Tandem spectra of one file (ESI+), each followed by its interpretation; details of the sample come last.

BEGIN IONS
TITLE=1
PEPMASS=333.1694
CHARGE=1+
333.167 431 C19H25O5+ precursor
297.149 73 C19H21O3+ (2 H2O lost)
288.166 85
287.162 999 C18H23O3+ (CH2O2 lost)
270.157 148
269.153 639 C18H21O2+ (CH2O2 + H2O lost)
251.142 120 C18H19O+ (CH6O4 lost)
227.142 131 C16H19O+ (C3H6O4 lost)
225.125 84
213.126 77 C15H17O+ (C4H8O4 lost)
173.096 226 C12H13O+ (C7H12O4 lost)
171.082 104
161.097 109
159.082 126
153.090 143 C9H13O2+ (C10H12O3 lost)
147.082 82
135.081 95 C9H11O+ (C10H14O4 lost)
121.065 598 C8H9O+
END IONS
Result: C19H25O5+; most likely C19H24O5 as [M+H]+. No structure assigned. Retention time: 227 s.

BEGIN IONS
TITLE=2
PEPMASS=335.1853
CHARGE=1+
335.185 999 C19H27O5+ precursor
317.175 62 C19H25O4+ (H2O lost)
290.183 70
289.180 426 C18H25O3+ (CH2O2 lost)
273.149 61 C17H21O3+ (C2H6O2 lost)
271.169 252 C18H23O2+ (CH2O2 + H2O lost)
253.161 36
229.160 55
213.127 35 C15H17O+ (C4H10O4 lost)
211.148 34 C16H19+ (C3H8O5 lost)
193.120 121
179.110 35
171.118 36 C13H15+ (C6H12O5 lost)
169.101 37 C13H13+ (C6H14O5 lost)
161.097 29 C11H13O+ (C8H14O4 lost)
133.101 66
119.085 44 C9H11+
109.066 100
END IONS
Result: C19H27O5+; most likely C19H26O5 as [M+H]+. No structure assigned. Retention time: 235 s.

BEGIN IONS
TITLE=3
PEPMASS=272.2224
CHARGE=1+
272.220 959 C15H30NO3+ precursor
255.218 248
254.210 999 C15H28NO2+ (H2O lost)
244.226 458 C14H30NO2+ (CO lost)
242.213 142
231.196 77 C13H27O3+ (C2H3N lost)
231.110 53
226.221 118
226.197 70
221.152 59
216.831 55
213.992 59
209.124 64
193.040 92
131.081 53
131.009 66
109.101 50 C8H13+ (C7H17NO3 lost)
75.047 55
END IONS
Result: The ion is C15H30NO3+. Retention time: 259 s.

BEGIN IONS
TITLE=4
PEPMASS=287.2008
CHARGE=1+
287.200 999 C19H27O2+ precursor
255.137 23
242.244 27
227.177 33
216.138 15
207.089 16
199.120 18
185.134 18
173.133 21 C13H17+ (C6H10O2 lost)
164.049 16
147.119 15
141.100 16
133.102 24
123.082 51
109.065 152 C7H9O+ (C12H18O lost)
97.066 271 C6H9O+ (C13H18O lost)
83.048 14 C5H7O+
81.073 17
END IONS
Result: The ion is C19H27O2+. Likely class: Steroids and steroid derivatives. Retention time: 290 s.
Structure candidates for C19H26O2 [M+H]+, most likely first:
  4-Androstene-3,17-dione, CC12CCC3C(CCC4=CC(=O)CCC43C)C1CCC2=O: 0.19
  CC1C(=O)CCC2C1CC1C2CCC2=CC(=O)CCC21C: 0.09
  CC12CCC(=O)C=C1CCC1C3CCCC(=O)C3CCC12: 0.05
  CC12CCCC1C1CCC3=CC(=O)CCC3(C)C1CC2=O: 0.05
  CC12CCC3C(CCC4=CCC(=O)CC43C)C1CCC2=O: 0.03
  something else: 0.59

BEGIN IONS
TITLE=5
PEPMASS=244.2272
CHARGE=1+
244.226 999 C14H30NO2+ precursor
242.286 44
227.195 64
226.216 113 C14H28NO+ (H2O lost)
203.220 71
202.216 759 C12H28NO+ (C2H2O lost)
184.207 108 C12H26N+ (C2H4O2 lost)
155.102 69
151.150 64
127.110 98
87.044 49 C4H7O2+ (C10H23N lost)
END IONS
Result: C14H30NO2+; most likely C14H29NO2 as [M+H]+. No structure assigned. Likely class: Carboxylic acids and derivatives. Retention time: 322 s.
Structure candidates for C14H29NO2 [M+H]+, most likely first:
  CCCCCCCCCCN(CCO)C(C)=O (in silico): 0.21
  something else: 0.79

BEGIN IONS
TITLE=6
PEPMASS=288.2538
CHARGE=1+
271.202 52
248.259 59
247.247 80
246.245 124
243.165 41
227.223 269
226.216 999 C14H28NO+ (C2H6O2 lost)
184.207 93 C12H26N+ (C4H8O3 lost)
123.085 98
END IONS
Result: C16H34NO3+; most likely C16H33NO3 as [M+H]+. No structure assigned. Likely class: Carboxylic acids and derivatives. Retention time: 323 s.

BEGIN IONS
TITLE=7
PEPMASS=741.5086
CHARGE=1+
649.455 31
373.260 39
372.262 249
371.256 999 C24H35O3+
371.157 54
354.241 49
353.247 188 C24H33O2+
335.236 102 C24H31O+
249.184 48 C16H25O2+
237.188 35
219.176 56
201.163 37
181.123 32
173.095 79 C12H13O+
161.097 67 C11H13O+
147.081 81 C10H11O+
135.081 40
121.066 314
END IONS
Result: The ion is C48H69O6+. Likely class: Steroids and steroid derivatives. Retention time: 343 s.

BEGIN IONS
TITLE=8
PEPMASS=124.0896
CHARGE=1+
124.087 999 C6H10N3+ precursor
107.063 15
83.061 23 C4H7N2+ (C2H3N lost)
END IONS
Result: The ion is C6H10N3+. Retention time: 474 s.

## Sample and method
Organism or sample type: Homo sapiens
MS platform: maXis impact HD
Study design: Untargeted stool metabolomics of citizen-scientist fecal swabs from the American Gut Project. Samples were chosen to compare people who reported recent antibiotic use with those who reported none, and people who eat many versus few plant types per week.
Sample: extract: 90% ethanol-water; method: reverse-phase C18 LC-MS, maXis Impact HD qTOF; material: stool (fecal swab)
Study: American Gut Phase 1 - Metabolomics
